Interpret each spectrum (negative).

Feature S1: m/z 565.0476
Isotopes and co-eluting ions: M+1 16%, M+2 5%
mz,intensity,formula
384.9833,12,C9H11N2O11P2-
324.0313,9,
323.0280,100,C9H12N2O9P-
320.9775,10,C6H11O11P2-
280.0221,9,C8H11NO8P-
272.9564,15,
241.0113,23,C6H10O8P-
211.0007,15,C5H8O7P-
96.9693,31,H2O4P-
78.9587,48,O3P-
Annotation: Neutral formula C15H24N2O17P2 ([M-H]-); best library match Uridine diphosphate glucose, SMILES O=c1nc(O)ccn1C1OC(COP(=O)(O)OP(=O)(O)OC2OC(CO)C(O)C(O)C2O)C(O)C1O. No standard was run, so an isomer is possible. Elutes at 2.0 min. CE 35.

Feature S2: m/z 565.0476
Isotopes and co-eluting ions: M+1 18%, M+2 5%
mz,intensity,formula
384.9833,11,C9H11N2O11P2-
323.0279,100,C9H12N2O9P-
320.9776,9,C6H11O11P2-
280.0219,9,C8H11NO8P-
272.9562,14,C5H7O9P2-
241.0113,20,C6H10O8P-
211.0006,15,C5H8O7P-
158.9249,9,
96.9692,30,H2O4P-
78.9587,46,O3P-
Annotation: C15H24N2O17P2, seen as [M-H]-. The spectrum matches Uridine diphosphate glucose, O=c1nc(O)ccn1C1OC(COP(=O)(O)OP(=O)(O)OC2OC(CO)C(O)C(O)C2O)C(O)C1O (MSI level 2). Stereochemistry is not determined. Elutes at 2.0 min. CE 35.

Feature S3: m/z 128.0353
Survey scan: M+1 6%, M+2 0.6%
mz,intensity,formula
128.0349,100,C5H6NO3- (precursor)
121.1593,5,
82.0295,27,C4H4NO- (CH2O2 lost)
74.9623,5,
63.9889,5,
52.0190,7,C3H2N- (C2H4O3 lost)
41.9982,8,CNO- (C4H6O2 lost)
Annotation: Ion formula C5H6NO3-; adduct and structure open. Elutes at 2.1 min. CE 35.

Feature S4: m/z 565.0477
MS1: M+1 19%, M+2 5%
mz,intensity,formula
384.9836,12,C9H11N2O11P2-
324.0312,10,
323.0281,100,C9H12N2O9P-
280.0220,10,C8H11NO8P-
272.9563,14,C5H7O9P2-
241.0114,23,C6H10O8P-
211.0007,16,C5H8O7P-
158.9250,9,
96.9693,32,H2O4P-
78.9588,47,O3P-
Annotation: [M-H]- of Uridine diphosphate glucose (C15H24N2O17P2); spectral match. O=c1nc(O)ccn1C1OC(COP(=O)(O)OP(=O)(O)OC2OC(CO)C(O)C(O)C2O)C(O)C1O No standard was run, so an isomer is possible. Elutes at 2.1 min. CE 35.

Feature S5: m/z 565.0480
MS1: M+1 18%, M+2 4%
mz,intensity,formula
384.9834,10,C9H11N2O11P2-
324.0309,12,
323.0279,100,C9H12N2O9P-
320.9776,10,C6H11O11P2-
280.0218,11,C8H11NO8P-
272.9561,15,C5H7O9P2-
241.0111,25,C6H10O8P-
211.0005,16,C5H8O7P-
96.9692,34,H2O4P-
78.9587,47,O3P-
Annotation: C15H24N2O17P2, seen as [M-H]-. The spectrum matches Uridine diphosphate glucose, O=c1nc(O)ccn1C1OC(COP(=O)(O)OP(=O)(O)OC2OC(CO)C(O)C(O)C2O)C(O)C1O (MSI level 2). Regioisomers cannot be ruled out by MS2. Elutes at 2.3 min. CE 35.

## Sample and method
Organism or sample type: Homo sapiens
MS platform: Thermo Orbitrap Fusion Lumos Tribrid
Study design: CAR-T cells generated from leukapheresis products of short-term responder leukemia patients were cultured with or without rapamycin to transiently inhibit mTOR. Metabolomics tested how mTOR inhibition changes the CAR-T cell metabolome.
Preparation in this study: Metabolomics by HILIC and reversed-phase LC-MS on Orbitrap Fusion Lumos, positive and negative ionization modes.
Material: CAR-T cells
Method: reversed-phase negative mode
Health: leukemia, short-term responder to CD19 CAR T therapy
Treatment: untreated control
Data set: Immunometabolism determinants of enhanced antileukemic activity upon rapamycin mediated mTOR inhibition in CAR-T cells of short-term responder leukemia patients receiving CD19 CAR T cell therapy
